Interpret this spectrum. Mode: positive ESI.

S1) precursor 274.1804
{274.181, 999} (C17H24NO2+ precursor)
{146.061, 311} (C9H8NO+)
{147.068, 202} (C9H9NO+•)
{130.066, 188} (C9H8N+)
{175.063, 153} (C10H9NO2+•)
{229.126, 116}
{202.089, 100}
{159.070, 93}
{55.055, 81} (C4H7+)
{176.067, 81}
{117.056, 79}
{92.058, 77}
{93.058, 72} (C6H7N+•)
{132.046, 67}
Ion C17H24NO2+, likely [M+H]+ of C17H23NO2; structure open. Confidence 0.98. RT = 19.2 min.
Candidates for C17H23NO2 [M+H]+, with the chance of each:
- 3-hydroxy-2-octyl-1H-quinolin-4-one, CCCCCCCCc1nc2ccccc2c(O)c1O (in silico) (10%)
- 2-heptyl-1-methoxy-4(1H)-quinolinone, CCCCCCCc1cc(=O)c2ccccc2n1OC (3%)
- not listed (87%)

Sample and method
Organism or sample type: Pseudomonas aeruginosa
Mass spectrometer: timsTOF Pro
Preparation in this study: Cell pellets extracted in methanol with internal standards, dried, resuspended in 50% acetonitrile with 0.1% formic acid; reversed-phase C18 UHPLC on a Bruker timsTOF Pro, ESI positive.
Time: grown to OD600 about 2
Medium: LB medium
Strain: isolate MHH16563
Material: bacterial cell pellet
Method: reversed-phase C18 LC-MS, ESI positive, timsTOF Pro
Extract: methanol
Dataset: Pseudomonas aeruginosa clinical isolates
Keywords: Pseudomonas aeruginosa
MassIVE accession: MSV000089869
